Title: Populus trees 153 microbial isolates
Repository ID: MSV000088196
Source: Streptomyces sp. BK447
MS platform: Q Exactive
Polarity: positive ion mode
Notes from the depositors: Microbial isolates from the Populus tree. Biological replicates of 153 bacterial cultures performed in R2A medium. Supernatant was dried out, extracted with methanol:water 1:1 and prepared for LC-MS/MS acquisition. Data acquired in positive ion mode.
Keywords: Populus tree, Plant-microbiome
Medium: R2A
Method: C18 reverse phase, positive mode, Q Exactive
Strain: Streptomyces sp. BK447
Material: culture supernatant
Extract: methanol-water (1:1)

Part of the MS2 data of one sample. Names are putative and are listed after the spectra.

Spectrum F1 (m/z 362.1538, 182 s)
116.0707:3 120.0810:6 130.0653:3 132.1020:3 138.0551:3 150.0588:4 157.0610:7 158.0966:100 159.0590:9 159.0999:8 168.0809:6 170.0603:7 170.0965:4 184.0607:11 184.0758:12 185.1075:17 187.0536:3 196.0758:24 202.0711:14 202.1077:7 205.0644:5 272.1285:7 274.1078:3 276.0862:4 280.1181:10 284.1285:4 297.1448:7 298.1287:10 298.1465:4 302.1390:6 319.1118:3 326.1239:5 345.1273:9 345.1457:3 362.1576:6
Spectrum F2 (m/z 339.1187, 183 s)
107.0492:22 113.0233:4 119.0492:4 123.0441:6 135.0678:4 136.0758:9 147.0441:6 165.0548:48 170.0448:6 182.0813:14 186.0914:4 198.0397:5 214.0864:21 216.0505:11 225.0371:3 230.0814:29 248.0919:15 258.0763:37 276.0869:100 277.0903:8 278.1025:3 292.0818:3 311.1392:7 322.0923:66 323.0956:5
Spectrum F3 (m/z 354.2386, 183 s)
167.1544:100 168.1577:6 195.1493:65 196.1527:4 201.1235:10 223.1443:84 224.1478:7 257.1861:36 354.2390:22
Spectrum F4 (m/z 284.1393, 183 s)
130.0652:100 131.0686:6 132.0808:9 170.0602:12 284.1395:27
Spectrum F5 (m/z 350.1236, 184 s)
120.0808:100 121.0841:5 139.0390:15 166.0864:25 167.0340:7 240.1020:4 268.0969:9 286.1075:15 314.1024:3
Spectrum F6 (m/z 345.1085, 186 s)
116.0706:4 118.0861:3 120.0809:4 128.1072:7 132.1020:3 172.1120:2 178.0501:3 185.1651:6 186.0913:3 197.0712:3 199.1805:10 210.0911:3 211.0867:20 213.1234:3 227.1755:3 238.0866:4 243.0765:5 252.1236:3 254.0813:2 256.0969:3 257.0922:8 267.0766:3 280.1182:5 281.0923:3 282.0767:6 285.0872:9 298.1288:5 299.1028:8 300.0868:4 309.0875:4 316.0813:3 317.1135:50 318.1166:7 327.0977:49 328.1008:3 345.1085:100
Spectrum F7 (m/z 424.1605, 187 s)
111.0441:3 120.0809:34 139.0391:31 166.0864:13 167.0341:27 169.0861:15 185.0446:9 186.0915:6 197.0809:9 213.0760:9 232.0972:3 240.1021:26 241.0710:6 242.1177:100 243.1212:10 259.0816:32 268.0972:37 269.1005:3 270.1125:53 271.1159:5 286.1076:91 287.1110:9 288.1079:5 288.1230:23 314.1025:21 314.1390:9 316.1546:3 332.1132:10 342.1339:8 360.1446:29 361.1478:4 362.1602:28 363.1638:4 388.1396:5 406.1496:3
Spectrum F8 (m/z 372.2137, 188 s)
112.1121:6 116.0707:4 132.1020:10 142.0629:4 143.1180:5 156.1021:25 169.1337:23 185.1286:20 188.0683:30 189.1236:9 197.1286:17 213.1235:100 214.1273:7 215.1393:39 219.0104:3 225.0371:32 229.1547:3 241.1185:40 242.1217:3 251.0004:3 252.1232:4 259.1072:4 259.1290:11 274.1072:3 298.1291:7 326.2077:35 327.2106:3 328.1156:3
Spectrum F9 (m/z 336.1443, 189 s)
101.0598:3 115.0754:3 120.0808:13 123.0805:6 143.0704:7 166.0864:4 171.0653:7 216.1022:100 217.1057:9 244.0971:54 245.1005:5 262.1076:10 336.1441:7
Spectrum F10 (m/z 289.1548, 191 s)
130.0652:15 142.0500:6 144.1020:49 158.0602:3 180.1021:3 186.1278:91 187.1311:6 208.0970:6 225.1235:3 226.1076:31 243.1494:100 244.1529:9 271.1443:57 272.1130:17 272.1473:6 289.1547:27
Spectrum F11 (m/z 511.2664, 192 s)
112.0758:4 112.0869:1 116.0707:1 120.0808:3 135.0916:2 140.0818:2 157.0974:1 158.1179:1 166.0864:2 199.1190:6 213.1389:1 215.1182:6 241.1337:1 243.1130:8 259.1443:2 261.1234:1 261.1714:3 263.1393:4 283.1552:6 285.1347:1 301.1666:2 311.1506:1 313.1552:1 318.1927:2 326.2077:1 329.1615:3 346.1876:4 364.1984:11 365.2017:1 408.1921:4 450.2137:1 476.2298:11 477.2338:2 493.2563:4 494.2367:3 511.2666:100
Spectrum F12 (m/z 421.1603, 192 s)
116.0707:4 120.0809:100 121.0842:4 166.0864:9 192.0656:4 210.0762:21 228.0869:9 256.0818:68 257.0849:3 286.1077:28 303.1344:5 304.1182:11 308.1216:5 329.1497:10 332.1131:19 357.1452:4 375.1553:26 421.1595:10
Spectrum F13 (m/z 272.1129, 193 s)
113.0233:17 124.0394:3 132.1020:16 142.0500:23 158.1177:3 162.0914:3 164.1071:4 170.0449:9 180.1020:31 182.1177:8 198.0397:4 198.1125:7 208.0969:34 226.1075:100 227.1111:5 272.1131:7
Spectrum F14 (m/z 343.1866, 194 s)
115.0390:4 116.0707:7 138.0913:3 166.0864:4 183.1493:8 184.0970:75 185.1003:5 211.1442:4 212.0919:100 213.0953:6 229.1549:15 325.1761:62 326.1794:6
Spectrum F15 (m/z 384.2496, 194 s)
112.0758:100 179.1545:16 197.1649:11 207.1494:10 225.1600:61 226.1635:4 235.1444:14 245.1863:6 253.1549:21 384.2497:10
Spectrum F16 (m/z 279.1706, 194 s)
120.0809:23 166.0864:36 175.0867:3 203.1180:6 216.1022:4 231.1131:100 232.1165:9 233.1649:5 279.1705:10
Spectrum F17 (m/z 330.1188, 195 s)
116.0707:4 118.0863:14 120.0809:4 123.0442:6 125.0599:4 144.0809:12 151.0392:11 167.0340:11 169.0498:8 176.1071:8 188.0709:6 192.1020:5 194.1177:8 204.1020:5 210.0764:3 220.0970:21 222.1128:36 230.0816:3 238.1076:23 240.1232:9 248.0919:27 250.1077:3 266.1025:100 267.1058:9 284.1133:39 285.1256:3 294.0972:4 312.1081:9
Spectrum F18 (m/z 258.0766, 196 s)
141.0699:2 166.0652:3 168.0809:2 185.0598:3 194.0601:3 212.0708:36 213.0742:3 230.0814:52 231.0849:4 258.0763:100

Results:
F1 (362.1538): Likely formula C18H23N3O3S ([M+H]+, ion C18H24N3O3S+). Likely class: Carboxylic acids and derivatives. (p = 0.95).
Annotated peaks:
- 150.0588 C5H12NO2S+
- 157.0610 C6H9N2O3+
- 158.0966 C11H12N+
- 159.0590 C6H11N2OS+
- 170.0965 C12H12N+
- 185.1075 C12H13N2+
- 272.1285 C16H18NO3+ loss of C2H6N2S
- 284.1285 C17H18NO3+ loss of CH6N2S
- 345.1273 C18H21N2O3S+ loss of NH3
- 362.1576 C18H24N3O3S+ precursor
Candidates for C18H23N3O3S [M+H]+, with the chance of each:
- CSCCC(NC(=O)C1Cc2c([nH]c3ccccc23)C(C)N1)C(=O)O (in silico) (0.18)
- something else (0.82)
F2 (339.1187): The ion is C15H19N2O7+. (p = 1.00).
Annotated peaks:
- 107.0492 C7H7O+
- 113.0233 C5H5O3+
- 123.0441 C7H7O2+
- 136.0758 C8H10NO+
- 147.0441 C9H7O2+
- 165.0548 C9H9O3+
- 170.0448 C7H8NO4+
- 182.0813 C9H12NO3+
- 198.0397 C8H8NO5+
- 214.0864 C13H12NO2+
- 216.0505 C8H10NO6+
- 230.0814 C13H12NO3+
- 248.0919 C13H14NO4+ loss of C2H5NO3
- 258.0763 C14H12NO4+ loss of CH7NO3
- 276.0869 C14H14NO5+ loss of CH5NO2
- 322.0923 C15H16NO7+ loss of NH3
F3 (354.2386): Likely formula C18H31N3O4 ([M+H]+, ion C18H32N3O4+). Likely class: Carboxylic acids and derivatives.
Annotated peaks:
- 167.1544 C10H19N2+
- 195.1493 C11H19N2O+
- 201.1235 C9H17N2O3+
- 223.1443 C12H19N2O2+
- 257.1861 C13H25N2O3+ loss of C5H7NO
- 354.2390 C18H32N3O4+ precursor
F4 (284.1393): Level 2: cyclo(L-Trp-L-Pro) | C16H17N3O2 | [M+H]+ | O=C1NC(Cc2c[nH]c3ccccc23)C(=O)N2CCCC12.
Annotated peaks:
- 130.0652 C9H8N+ indolylmethyl (quinolinium)
- 132.0808 C9H10N+ (piece *Cc1c[nH]c2ccccc12)
- 170.0602 C11H8NO+
- 284.1395 C16H18N3O2+ precursor
F5 (350.1236): Likely formula C17H19NO7 ([M+H]+, ion C17H20NO7+). Likely class: Carboxylic acids and derivatives.
Annotated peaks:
- 139.0390 C7H7O3+
- 166.0864 C9H12NO2+
- 167.0340 C8H7O4+
- 268.0969 C16H14NO3+ loss of CH6O4
- 286.1075 C16H16NO4+ loss of CH2O2 + H2O
F6 (345.1085): Best ion formula, uncertain: C17H17N2O6+. (p = 0.79).
Annotated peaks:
- 116.0706 C5H10NO2+
- 172.1120 C12H14N+
- 178.0501 C9H8NO3+
- 186.0913 C12H12NO+
- 197.0712 C12H9N2O+
- 210.0911 C14H12NO+
- 211.0867 C13H11N2O+
- 238.0866 C15H12NO2+
- 243.0765 C13H11N2O3+
- 254.0813 C15H12NO3+ loss of C2H5NO3
- 256.0969 C15H14NO3+ loss of C2H3NO3
- 257.0922 C14H13N2O3+ loss of C3H4O3
- 267.0766 C15H11N2O3+ loss of C2H6O3
- 281.0923 C16H13N2O3+ loss of CH2O2 + H2O
- 282.0767 C16H12NO4+ loss of CH5NO2
- 285.0872 C15H13N2O4+ loss of C2H4O2
- 299.1028 C16H15N2O4+ loss of CH2O2
- 300.0868 C16H14NO5+ loss of CH3NO
- 309.0875 C17H13N2O4+ loss of 2 H2O
- 316.0813 C16H14NO6+ loss of CH3N
- 317.1135 C16H17N2O5+ loss of CO
- 327.0977 C17H15N2O5+ loss of H2O
- 345.1085 C17H17N2O6+ precursor
F7 (424.1605): Likely formula C20H25NO9 ([M+H]+, ion C20H26NO9+). Likely class: Carboxylic acids and derivatives. (p = 0.88).
Annotated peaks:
- 139.0391 C7H7O3+
- 166.0864 C9H12NO2+
- 167.0341 C8H7O4+
- 169.0861 C9H13O3+
- 185.0446 C8H9O5+
- 186.0915 C12H12NO+
- 197.0809 C10H13O4+
- 213.0760 C10H13O5+
- 240.1021 C15H14NO2+
- 241.0710 C11H13O6+
- 242.1177 C15H16NO2+
- 259.0816 C11H15O7+
- 270.1125 C16H16NO3+
- 286.1076 C16H16NO4+
- 288.1079 C12H18NO7+
- 288.1230 C16H18NO4+
- 314.1025 C17H16NO5+
- 314.1390 C18H20NO4+
- 332.1132 C17H18NO6+ loss of C3H8O3
- 342.1339 C19H20NO5+ loss of CH6O4
- 360.1446 C19H22NO6+ loss of CH2O2 + H2O
- 362.1602 C19H24NO6+ loss of CH2O3
- 388.1396 C20H22NO7+ loss of 2 H2O
F8 (372.2137): Likely formula C17H29N3O6 ([M+H]+, ion C17H30N3O6+).
Annotated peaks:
- 112.1121 C7H14N+
- 116.0707 C5H10NO2+
- 132.1020 C6H14NO2+
- 143.1180 C7H15N2O+
- 156.1021 C8H14NO2+
- 169.1337 C9H17N2O+
- 185.1286 C9H17N2O2+
- 189.1236 C8H17N2O3+
- 197.1286 C10H17N2O2+
- 213.1235 C10H17N2O3+
- 215.1393 C10H19N2O3+
- 241.1185 C11H17N2O4+
- 259.1072 C14H15N2O3+
- 259.1290 C11H19N2O5+
- 298.1291 C14H20NO6+ loss of C3H10N2
- 326.2077 C16H28N3O4+ loss of CH2O2
F9 (336.1443): The ion is C17H22NO6+.
Annotated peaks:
- 123.0805 C8H11O+
- 143.0704 C7H11O3+
- 166.0864 C9H12NO2+
- 171.0653 C8H11O4+
- 216.1022 C13H14NO2+
- 244.0971 C14H14NO3+ loss of C3H8O3
- 262.1076 C14H16NO4+ loss of C3H6O2
- 336.1441 C17H22NO6+ precursor
F10 (289.1548): Likely formula C16H20N2O3 ([M+H]+, ion C16H21N2O3+). Likely class: Carboxylic acids and derivatives. (p = 1.00).
Annotated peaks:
- 130.0652 C9H8N+
- 142.0500 C6H8NO3+
- 144.1020 C7H14NO2+
- 186.1278 C13H16N+
- 208.0970 C11H14NO3+ loss of C5H7N
- 243.1494 C15H19N2O+ loss of CH2O2
- 271.1443 C16H19N2O2+ loss of H2O
- 289.1547 C16H21N2O3+ precursor
F11 (511.2664): Likely formula C26H34N6O5 ([M+H]+, ion C26H35N6O5+). Likely class: Polypeptides. (p = 0.99).
Annotated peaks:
- 112.0758 C6H10NO+
- 112.0869 C5H10N3+
- 116.0707 C5H10NO2+
- 135.0916 C8H11N2+
- 140.0818 C6H10N3O+
- 157.0974 C7H13N2O2+
- 158.1179 C8H16NO2+
- 166.0864 C9H12NO2+
- 199.1190 C8H15N4O2+
- 213.1389 C14H17N2+
- 215.1182 C13H15N2O+
- 241.1337 C15H17N2O+
- 243.1130 C14H15N2O2+
- 259.1443 C15H19N2O2+
- 261.1234 C14H17N2O3+
- 261.1714 C14H21N4O+
- 263.1393 C14H19N2O3+
- 285.1347 C15H17N4O2+
- 301.1666 C16H21N4O2+
- 311.1506 C17H19N4O2+
- 313.1552 C18H21N2O3+
- 318.1927 C16H24N5O2+
- 326.2077 C16H28N3O4+
- 329.1615 C17H21N4O3+
- 346.1876 C17H24N5O3+
- 364.1984 C17H26N5O4+
- 408.1921 C23H26N3O4+
- 450.2137 C24H28N5O4+ loss of C2H7NO
- 476.2298 C26H30N5O4+ loss of H2O + NH3
- 493.2563 C26H33N6O4+ loss of H2O
- 511.2666 C26H35N6O5+ precursor
F12 (421.1603): Likely formula C20H24N2O8 ([M+H]+, ion C20H25N2O8+). Likely class: Carboxylic acids and derivatives.
Annotated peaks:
- 166.0864 C9H12NO2+
- 210.0762 C10H12NO4+
- 228.0869 C10H14NO5+
- 256.0818 C11H14NO6+
- 286.1077 C16H16NO4+
- 303.1344 C16H19N2O4+
- 304.1182 C16H18NO5+
- 329.1497 C18H21N2O4+ loss of C2H4O4
- 332.1131 C17H18NO6+ loss of C3H7NO2
- 357.1452 C19H21N2O5+ loss of CH2O2 + H2O
- 375.1553 C19H23N2O6+ loss of CH2O2
- 421.1595 C20H25N2O8+ precursor
F13 (272.1129): The ion is C12H18NO6+. Likely class: Carboxylic acids and derivatives. (p = 1.00).
Annotated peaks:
- 113.0233 C5H5O3+
- 132.1020 C6H14NO2+
- 142.0500 C6H8NO3+
- 170.0449 C7H8NO4+
- 180.1020 C10H14NO2+ loss of C2H4O4
- 182.1177 C10H16NO2+ loss of C2H2O4
- 198.0397 C8H8NO5+ loss of C4H10O
- 198.1125 C10H16NO3+ loss of C2H2O3
- 208.0969 C11H14NO3+ loss of CH2O2 + H2O
- 226.1075 C11H16NO4+ loss of CH2O2
- 272.1131 C12H18NO6+ precursor
F14 (343.1866): Likely formula C16H26N2O6 ([M+H]+, ion C16H27N2O6+).
Annotated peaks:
- 116.0707 C5H10NO2+
- 183.1493 C10H19N2O+
- 184.0970 C9H14NO3+
- 212.0919 C10H14NO4+
- 229.1549 C11H21N2O3+
- 325.1761 C16H25N2O5+ loss of H2O
Candidates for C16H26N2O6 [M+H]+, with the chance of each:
- CCC(C)C(NC(=O)C1CCCN1C(=O)CCCC(=O)O)C(=O)O (in silico) (0.07)
- CC(C)CC(NC(=O)C1CCCN1C(=O)CCCC(=O)O)C(=O)O (in silico) (0.05)
- something else (0.88)
F15 (384.2496): Likely formula C19H33N3O5 ([M+H]+, ion C19H34N3O5+). Likely class: Carboxylic acids and derivatives.
Annotated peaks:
- 112.0758 C6H10NO+
- 179.1545 C11H19N2+
- 197.1649 C11H21N2O+
- 207.1494 C12H19N2O+
- 225.1600 C12H21N2O2+
- 235.1444 C13H19N2O2+
- 245.1863 C12H25N2O3+
- 253.1549 C13H21N2O3+
- 384.2497 C19H34N3O5+ precursor
F16 (279.1706): The ion is C15H23N2O3+. Likely class: Carboxylic acids and derivatives. (p = 0.99).
Annotated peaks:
- 166.0864 C9H12NO2+
- 203.1180 C12H15N2O+ loss of C3H8O2
- 216.1022 C13H14NO2+ loss of C2H9NO
- 231.1131 C13H15N2O2+ loss of C2H8O
- 233.1649 C14H21N2O+ loss of CH2O2
- 279.1705 C15H23N2O3+ precursor
F17 (330.1188): Likely formula C14H19NO8 ([M+H]+, ion C14H20NO8+). Likely class: Carboxylic acids and derivatives. (p = 0.98).
Annotated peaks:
- 118.0863 C5H12NO2+
- 123.0442 C7H7O2+
- 144.0809 C10H10N+
- 151.0392 C8H7O3+
- 167.0340 C8H7O4+
- 169.0498 C8H9O4+
- 176.1071 C11H14NO+
- 188.0709 C11H10NO2+
- 192.1020 C11H14NO2+
- 194.1177 C11H16NO2+
- 204.1020 C12H14NO2+
- 220.0970 C12H14NO3+
- 222.1128 C12H16NO3+
- 238.1076 C12H16NO4+ loss of C2H4O4
- 240.1232 C12H18NO4+ loss of C2H2O4
- 248.0919 C13H14NO4+ loss of CH6O4
- 266.1025 C13H16NO5+ loss of CH2O2 + H2O
- 284.1133 C13H18NO6+ loss of CH2O2
- 294.0972 C14H16NO6+ loss of 2 H2O
- 312.1081 C14H18NO7+ loss of H2O
F18 (258.0766): Likely formula C14H11NO4 ([M+H]+, ion C14H12NO4+).
Annotated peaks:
- 141.0699 C11H9+
- 166.0652 C12H8N+ loss of C2H4O4
- 168.0809 C12H10N+ loss of C2H2O4
- 185.0598 C12H9O2+ loss of C2H3NO2
- 194.0601 C13H8NO+ loss of CH2O2 + H2O
- 212.0708 C13H10NO2+ loss of CH2O2
- 230.0814 C13H12NO3+ loss of CO
- 258.0763 C14H12NO4+ precursor
